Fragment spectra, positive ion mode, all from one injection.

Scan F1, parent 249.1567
136.0731; 100 C6H11NNaO+
137.0767; 9
107.0858; 7 C8H11+
125.0962; 7
183.0993; 6
197.1171; 3
81.0704; 3
95.0505; 3
109.0662; 2
111.0818; 2
95.0868; 2
123.0817; 2
83.0504; 2
Interpretation: The ion is C12H22N2NaO2+. Retention time: 1.0 min.

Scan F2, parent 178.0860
178.0860; 100 C10H12NO2+ precursor
160.0755; 60 C10H10NO+
147.0439; 43 C9H7O2+
119.0492; 25 C8H7O+
133.1011; 12
134.0963; 11 C9H12N+
132.0806; 10 C9H10N+
161.0958; 8
161.0788; 8
91.0546; 7 C7H7+
137.0959; 6
119.0856; 6 C9H11+
105.0701; 6 C8H9+
135.0804; 5
121.0648; 5 C8H9O+
151.1113; 5
117.0575; 4
107.0493; 4 C7H7O+
137.0598; 3 C8H9O2+
109.0650; 3 C7H9O+
151.0752; 3 C9H11O2+
95.0495; 3 C6H7O+
93.0702; 3 C7H9+
133.0647; 2 C9H9O+
107.0858; 2
161.0600; 2
81.0704; 2
95.0858; 2
Interpretation: Ion C10H12NO2+, likely [M+H]+ of C10H11NO2; structure open. Retention time: 1.7 min.

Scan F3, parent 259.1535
223.1325; 100 C13H19O3+
205.1220; 89 C13H17O2+
97.0651; 67 C6H9O+
111.0806; 67 C7H11O+
139.0752; 49 C8H11O2+
241.1431; 49 C13H21O4+
177.1272; 43 C12H17O+
99.0444; 35 C5H7O2+
163.1115; 33 C11H15O+
95.0859; 32 C7H11+
101.0600; 28 C5H9O2+
127.0753; 28 C7H11O2+
181.1222; 26 C11H17O2+
159.1187; 26
145.1010; 22 C11H13+
187.1113; 22 C13H15O+
225.1119; 21 C12H17O4+
107.0870; 20
224.1360; 19
207.1015; 19 C12H15O3+
95.0495; 18 C6H7O+
93.0703; 18 C7H9+
109.0650; 17 C7H9O+
121.1012; 16
123.0806; 16
85.0652; 16 C5H9O+
179.1066; 15 C11H15O2+
243.1221; 15 C12H19O5+
Interpretation: The ion is C13H23O5+. Retention time: 2.2 min.

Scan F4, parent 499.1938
499.1927; 100 C25H32NaO9+ precursor
181.0493; 13 C9H9O4+
182.0528; 3
137.0596; 3 C8H9O2+
139.0388; 2 C7H7O3+
151.0388; 2 C8H7O3+
161.0595; 2 C10H9O2+
99.0444; 1 C5H7O2+
123.0437; 1 C7H7O2+
95.0495; 1 C6H7O+
109.0649; 1 C7H9O+
193.0854; 1 C11H13O3+
107.0871; 1
199.0601; 1 C9H11O5+
165.0906; 1 C10H13O2+
125.0960; 1
271.0962; 1 C16H15O4+
137.0975; 1
135.0820; 1
111.0819; 1
93.0711; 1
325.0966; 1
167.0720; 1
149.0981; 1
165.0563; 1
81.0710; 1
163.0409; 1
155.0719; 1
Interpretation: Ion C25H32NaO9+, likely [M+Na]+ of C25H32O9; structure open. Another ion of the same compound would help confirm this. Retention time: 2.9 min.

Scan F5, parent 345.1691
137.0596; 100 C8H9O2+
163.0751; 44 C10H11O2+
133.0647; 21 C9H9O+
131.0491; 12 C9H7O+
181.0492; 10 C9H9O4+
138.0628; 10
182.0527; 10
135.0804; 8
151.0751; 7 C9H11O2+
99.0444; 6 C5H7O2+
164.0784; 6
127.0754; 6 C7H11O2+
293.2101; 5
107.0493; 5 C7H7O+
130.1225; 5
183.0542; 4
105.0701; 4 C8H9+
121.0647; 4 C8H9O+
107.0857; 4 C8H11+
155.1064; 4
275.1997; 4
103.0544; 4
109.0650; 4
193.1585; 3
95.0859; 3
153.0906; 3
143.1065; 3
123.0804; 3
Interpretation: The ion is C20H25O5+. Retention time: 2.9 min.

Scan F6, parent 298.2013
298.2009; 100 C16H28NO4+ precursor
133.0647; 29 C9H9O+
109.0650; 29 C7H9O+
111.0806; 28 C7H11O+
172.1329; 22 C9H18NO2+
107.0494; 20 C7H7O+
154.1224; 18 C9H16NO+
125.0962; 18
99.0808; 14 C6H11O+
97.1016; 13 C7H13+
280.1901; 13 C16H26NO3+
123.0805; 12
93.0703; 12 C7H9+
109.1014; 12 C8H13+
263.1681; 11
127.0752; 10 C7H11O2+
99.0444; 10 C5H7O2+
189.1146; 10
107.0858; 10 C8H11+
95.0859; 10 C7H11+
134.0680; 10
81.0704; 10 C6H9+
222.1485; 9 C13H20NO2+
83.0860; 9 C6H11+
126.0913; 8 C7H12NO+
153.0909; 8
95.0496; 7 C6H7O+
105.0713; 7
Interpretation: The ion is C16H28NO4+. Retention time: 3.5 min.

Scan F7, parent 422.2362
227.1273; 100 C12H19O4+
387.2011; 91 C19H31O8+
213.1116; 90 C11H17O4+
245.1378; 84 C12H21O5+
217.1065; 69 C10H17O5+
231.1219; 66 C11H19O5+
123.0418; 62
125.0961; 61
189.1120; 51 C9H17O4+
143.0701; 50 C7H11O3+
175.0966; 47 C8H15O4+
111.0806; 40 C7H11O+
83.0860; 39 C6H11+
97.1016; 28 C7H13+
388.2047; 26
109.0650; 25 C7H9O+
107.0857; 24 C8H11+
199.0961; 23 C10H15O4+
97.0652; 23 C6H9O+
99.0443; 23 C5H7O2+
135.0804; 22
125.0597; 21 C7H9O2+
123.0803; 21
157.0876; 20 C11H11N+•
93.0703; 20 C7H9+
95.0859; 20 C7H11+
85.0652; 19 C5H9O+
161.0826; 18 C10H11NO+•
Interpretation: The ion is C19H36NO9+. Likely class: Glycerolipids. Retention time: 3.5 min.

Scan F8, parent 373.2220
83.0860; 100 C6H11+
125.0961; 66
97.1015; 57 C7H13+
175.0963; 55 C8H15O4+
111.0806; 50 C7H11O+
373.2236; 47 C19H33O7+ precursor
189.1120; 29 C9H17O4+
107.0857; 28 C8H11+
245.1377; 26 C12H21O5+
129.0909; 22 C7H13O2+
157.0858; 20 C8H13O3+
93.0702; 18 C7H9+
79.0547; 18 C6H7+
81.0704; 12 C6H9+
139.0751; 12 C8H11O2+
99.0444; 12 C5H7O2+
143.1065; 12 C8H15O2+
213.1113; 11 C11H17O4+
95.0859; 10 C7H11+
151.0387; 10 C8H7O3+
221.1167; 9
153.0907; 9
123.0804; 9
167.0700; 8 C9H11O3+
137.0596; 8 C8H9O2+
135.0802; 8
355.2097; 8 C19H31O6+
109.0650; 7 C7H9O+
Interpretation: Tentative composition C19H33O7+. Retention time: 3.6 min.

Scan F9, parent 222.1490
222.1485; 100 C13H20NO2+ precursor
205.1224; 25 C13H17O2+
194.1568; 23
109.0651; 22 C7H9O+
95.0859; 21 C7H11+
137.0960; 19 C9H13O+
163.1117; 18 C11H15O+
123.0805; 18
95.0496; 17 C6H7O+
86.0605; 17 C4H8NO+
166.0883; 16
119.0856; 15 C9H11+
107.0858; 15 C8H11+
182.1565; 13
93.0702; 13 C7H9+
159.1167; 13 C12H15+
121.1013; 13
149.0233; 13
145.1011; 13 C11H13+
99.0444; 13 C5H7O2+
165.0910; 12 C10H13O2+
135.0804; 11
81.0704; 11 C6H9+
105.0702; 10 C8H9+
177.1273; 9 C12H17O+
137.0613; 9
109.0286; 9 C6H5O2+
121.0649; 9 C8H9O+
Interpretation: The ion is C13H20NO2+. Retention time: 4.0 min.

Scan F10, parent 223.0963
149.0232; 100 C8H5O3+
177.0544; 25 C10H9O3+
150.0265; 11
178.0578; 4
Interpretation: [M+H]+ of C12H14O4: Diethyl phthalate, CCOC(=O)c1ccccc1C(=O)OCC. Retention time: 4.5 min.
Candidates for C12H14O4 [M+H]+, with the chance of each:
0.91 Diethyl phthalate, CCOC(=O)c1ccccc1C(=O)OCC
0.09 none of these

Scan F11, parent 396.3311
89.0601; 100 C4H9O2+
133.0858; 58
379.3052; 30 C20H43O6+
85.1016; 24 C6H13+
239.1484; 24 C10H23O6+
97.0651; 15 C6H9O+
125.0597; 12 C7H9O2+
177.1120; 11 C8H17O4+
81.0704; 10 C6H9+
380.3087; 10
143.0701; 9 C7H11O3+
95.0859; 8 C7H11+
83.0860; 7 C6H11+
121.1013; 6
229.2158; 6
109.1013; 6 C8H13+
97.1015; 6 C7H13+
125.0960; 5
90.0634; 5
107.0857; 5 C8H11+
93.0703; 5 C7H9+
135.1167; 5 C10H15+
151.0963; 4 C6H15O4+
134.0892; 4
79.0547; 4
237.2205; 4
123.1166; 3
107.0704; 3
Interpretation: Ion C20H46NO6+, likely [M+NH4]+ of C20H42O6; structure open. Likely class: Organooxygen compounds. Retention time: 5.3 min.
Candidates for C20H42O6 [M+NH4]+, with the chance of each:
0.52 2-[2-[2-[2-(2-decoxyethoxy)ethoxy]ethoxy]ethoxy]ethanol, CCCCCCCCCCOCCOCCOCCOCCOCCO
0.06 CCCCC(C)CCCCOCCOCCOCCOCCOCCO
0.05 CCCCCCC(C)CCOCCOCCOCCOCCOCCO
0.04 CC(C)CCCCCCCOCCOCCOCCOCCOCCO
0.04 CCCCCC(C)CCCOCCOCCOCCOCCOCCO
0.29 none of these

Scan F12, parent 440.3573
89.0602; 100 C4H9O2+
133.0859; 52
85.1017; 23 C6H13+
423.3307; 20 C22H47O7+
177.1121; 17 C8H17O4+
283.1749; 15 C12H27O7+
95.0859; 12 C7H11+
81.0704; 11 C6H9+
109.1014; 8 C8H13+
93.0703; 8 C7H9+
107.0858; 8 C8H11+
83.0860; 8 C6H11+
229.2158; 7 C14H29O2+
121.1012; 7
125.0961; 6
95.0495; 6 C6H7O+
424.3350; 6
121.0648; 6 C8H9O+
97.1016; 5 C7H13+
90.0634; 5
119.0856; 5 C9H11+
135.1167; 5 C10H15+
83.0496; 5 C5H7O+
99.0808; 5 C6H11O+
147.1166; 5 C11H15+
123.0804; 5
97.0651; 5 C6H9O+
109.0651; 4 C7H9O+
Interpretation: Ion C22H50NO7+, likely [M+NH4]+ of C22H46O7; structure open. Likely class: Organooxygen compounds. Retention time: 5.3 min.
Candidates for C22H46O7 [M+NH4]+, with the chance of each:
0.44 CCCCCCCCCCOCCOCCOCCOCCOCCOCCO
0.05 CC(C)CCCCCCCOCCOCCOCCOCCOCCOCCO
0.51 none of these

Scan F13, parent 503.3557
503.3550; 100 C25H52NaO8+ precursor
89.0602; 21 C4H9O2+
407.3361; 19 C22H47O6+
133.0859; 13
239.1486; 4 C10H23O6+
85.1016; 4 C6H13+
408.3394; 3
177.1121; 3 C8H17O4+
81.0704; 2 C6H9+
97.1015; 2 C7H13+
125.0961; 2
95.0859; 2 C7H11+
107.0857; 2 C8H11+
83.0860; 2 C6H11+
257.2469; 2 C16H33O2+
109.1014; 2 C8H13+
93.0703; 1 C7H9+
121.1013; 1
217.1420; 1
127.1118; 1 C8H15O+
447.3471; 1
121.0649; 1 C8H9O+
111.0806; 1 C7H11O+
151.0966; 1 C6H15O4+
95.0495; 1 C6H7O+
119.0857; 1 C9H11+
109.0651; 1 C7H9O+
149.0961; 1
Interpretation: Ion C25H52NaO8+, likely [M+Na]+ of C25H52O8; structure open. Likely class: Organooxygen compounds. Another ion of the same compound would help confirm this. Retention time: 5.4 min.

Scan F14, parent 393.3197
89.0602; 100
133.0859; 45
85.1017; 19 C6H13+
239.1485; 11 C10H23O6+
227.2001; 11
177.1123; 8
95.0859; 7 C7H11+
81.0704; 7 C6H9+
97.1016; 6 C7H13+
195.1225; 5 C8H19O5+
107.0857; 5 C8H11+
90.0635; 5
109.1014; 5 C8H13+
83.0861; 5 C6H11+
93.0703; 4 C7H9+
97.0651; 4 C6H9O+
349.2953; 4 C19H41O5+
121.1012; 4
151.0964; 4
149.0232; 4
134.0891; 3
125.0962; 3
95.0496; 3
119.0857; 3
109.0650; 3
147.1168; 3
145.1008; 3
105.0702; 3
Interpretation: Ion C21H45O6+, likely [M+H]+ of C21H44O6; structure open. Likely class: Organooxygen compounds. Retention time: 5.4 min.
Candidates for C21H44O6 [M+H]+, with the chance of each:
0.51 2-[2-[2-[2-(2-undecoxyethoxy)ethoxy]ethoxy]ethoxy]ethanol, CCCCCCCCCCCOCCOCCOCCOCCOCCO
0.04 CCCCCCCCC(C)COCCOCCOCCOCCOCCO
0.03 CCCCCCCC(C)CCOCCOCCOCCOCCOCCO
0.03 CCCCCCC(C)CCCOCCOCCOCCOCCOCCO
0.39 none of these

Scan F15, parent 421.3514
89.0601; 100
133.0858; 57
180.9894; 25
85.1016; 22 C6H13+
239.1485; 19 C10H23O6+
177.1119; 9
195.1223; 5 C8H19O5+
90.0634; 5
151.0963; 5 C6H15O4+
162.9789; 5
134.0892; 4
152.9945; 4
237.0519; 4
99.1171; 3 C7H15+
421.3518; 3 C23H49O6+ precursor
107.0705; 2
111.1170; 2 C8H15+
240.1515; 2
113.1327; 2 C8H17+
97.1016; 2 C7H13+
Interpretation: Level 3: related to the [M+H]+ ion of Laureth-5, CCCCCCCCCCCCOCCOCCOCCOCCOCCO, with +CH2 (+14.0157 Da). 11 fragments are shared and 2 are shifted. So [M+H]+ of C23H48O6. Reads as one more CH2 (methylated form or homolog). The link is tentative. Retention time: 5.6 min.

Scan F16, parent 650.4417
184.0732; 100 C5H15NO4P+
86.0969; 10 C5H12N+
650.4387; 7 C33H65NO9P+ precursor
185.0768; 5
95.0859; 5 C7H11+
124.9998; 4 C2H6O4P+
109.1014; 4 C8H13+
107.0858; 4 C8H11+
81.0703; 4
125.0963; 3
121.1013; 3
93.0702; 3
133.1011; 3
111.0805; 2
149.0960; 2
83.0860; 2
119.0855; 2
Interpretation: The ion is C33H65NO9P+. Likely class: Glycerophospholipids. Retention time: 5.6 min.

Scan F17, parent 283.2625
95.0859; 100 C7H11+
83.0860; 97 C6H11+
81.0704; 88 C6H9+
97.1015; 88 C7H13+
135.1168; 78 C10H15+
121.1013; 65
109.1014; 63 C8H13+
107.0858; 62 C8H11+
149.1322; 57 C11H17+
247.2419; 55 C18H31+
85.1016; 54 C6H13+
111.0807; 41 C7H11O+
97.0652; 37 C6H9O+
163.1479; 37
93.0703; 36 C7H9+
265.2516; 36 C18H33O+
111.1171; 35 C8H15+
125.0962; 35
123.1168; 32 C9H15+
139.1116; 31 C9H15O+
177.1633; 26
153.1272; 20
79.0548; 20 C6H7+
242.2474; 20
167.1449; 17
283.2632; 17 C18H35O2+ precursor
89.0601; 17
219.2106; 15 C16H27+
Interpretation: Level 3: C18H34O2 | [M+H]+ | FA 18:1 or isomer. (fatty acid). Retention time: 5.7 min.

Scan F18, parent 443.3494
95.0859; 100 C7H11+
81.0704; 90 C6H9+
109.1014; 73 C8H13+
425.3402; 70 C29H45O2+
239.1789; 62
83.0860; 60 C6H11+
133.1011; 57
107.0857; 50 C8H11+
97.1015; 49 C7H13+
147.1167; 49 C11H15+
85.1015; 47
121.1013; 45
407.3307; 44 C29H43O+
145.1010; 43 C11H13+
135.1166; 42 C10H15+
183.1168; 42
379.3359; 41
93.0703; 40 C7H9+
119.0858; 37 C9H11+
97.0650; 36 C6H9O+
159.1165; 35 C12H15+
123.1168; 34 C9H15+
285.1841; 34
211.1478; 33 C16H19+
185.1322; 32 C14H17+
199.1477; 32 C15H19+
105.0700; 31 C8H9+
173.0959; 31 C12H13O+
Interpretation: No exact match. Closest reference: cholestan-6-oxo-3,5-diol (LMST01010126), CC(C)CCCC(C)C1CCC2C3CC(=O)C4(O)CC(O)CCC4(C)C3CCC12C ([M+H-H2O]+ 401.3414), shifted by +42.0106 (+C2H2O). (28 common, 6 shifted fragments) Ion formula C29H47O3+. Treat the relationship as a lead only. Retention time: 5.7 min.

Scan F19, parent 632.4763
313.2729; 100 C19H37O3+
95.0859; 88 C7H11+
83.0860; 83 C6H11+
81.0704; 81 C6H9+
341.1957; 79 C18H29O6+
597.4374; 74 C34H61O8+
125.0961; 69
109.1015; 66 C8H13+
227.1275; 60 C12H19O4+
97.1016; 57 C7H13+
359.2065; 57 C18H31O7+
143.0703; 57 C7H11O3+
107.0858; 49 C8H11+
111.0806; 48 C7H11O+
97.0652; 44 C6H9O+
189.1121; 44 C9H17O4+
245.1379; 43 C12H21O5+
109.0663; 43
213.1122; 40 C11H17O4+
483.3690; 40 C28H51O6+
115.0757; 39 C6H11O2+
469.3517; 38 C27H49O6+
93.0703; 36 C7H9+
199.0992; 35 C13H13NO+•
85.1026; 34
121.1012; 33
123.1185; 33
119.0857; 29 C9H11+
Interpretation: The ion is C34H66NO9+. Retention time: 5.9 min.

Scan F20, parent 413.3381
275.2731; 100 C20H35+
135.1168; 82 C10H15+
81.0704; 65 C6H9+
95.0869; 42
163.1479; 35 C12H19+
121.1013; 32
276.2766; 26
149.1324; 24 C11H17+
177.1636; 23 C13H21+
109.1015; 23 C8H13+
107.0857; 19 C8H11+
385.3459; 17 C27H45O+
85.1017; 15 C6H13+
119.0857; 15 C9H11+
83.0869; 15
93.0703; 14 C7H9+
97.1016; 13 C7H13+
123.1184; 11
191.1792; 10 C14H23+
133.1013; 9
111.1183; 9
136.1218; 8
111.0818; 7
205.1981; 7
79.0555; 6
82.0744; 6
137.1340; 6
161.1343; 5
Interpretation: The ion is C28H45O2+. Retention time: 6.0 min.

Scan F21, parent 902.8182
603.5338; 100 C39H71O4+
604.5364; 51
95.0859; 20 C7H11+
81.0704; 18 C6H9+
83.0860; 16 C6H11+
135.1168; 13 C10H15+
121.1011; 12
97.1015; 12 C7H13+
109.1016; 11 C8H13+
173.1534; 10 C10H21O2+
265.2519; 10 C18H33O+
117.0912; 9 C6H13O2+
111.1183; 7
93.0712; 7
107.0869; 7
605.5533; 6
175.1351; 6
447.3540; 5
123.1181; 5
115.1126; 4 C7H15O+
247.2446; 4
603.4443; 4
233.1772; 3
149.1337; 3
79.0552; 2
339.2938; 2
Interpretation: Lipid: TG 54:3 (C57H104O6, [M+NH4]+). Retention time: 6.8 min.

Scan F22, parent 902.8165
603.5336; 100 C39H71O4+
604.5381; 46
95.0859; 18 C7H11+
117.0926; 17
81.0704; 15 C6H9+
83.0861; 15 C6H11+
121.1012; 13
135.1185; 13
97.1015; 12 C7H13+
265.2568; 11
109.1014; 10 C8H13+
173.1538; 9 C10H21O2+
93.0713; 9
107.0871; 7
605.5542; 6
115.1132; 5
447.3543; 5
175.1346; 5
149.1338; 5
339.2939; 5
115.0764; 4
111.1176; 4
603.4446; 4
123.1178; 3
Interpretation: Lipid: TG 54:3 (C57H104O6, [M+NH4]+). Retention time: 7.2 min.

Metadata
Source given for the study: drinking fountain
Acquired on: Q Exactive
Preparation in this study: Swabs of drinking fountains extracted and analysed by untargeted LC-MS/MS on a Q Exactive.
Material: drinking fountain swab
Setting: public drinking fountain
Dataset: Wide MS Course Human Habitat Group 5
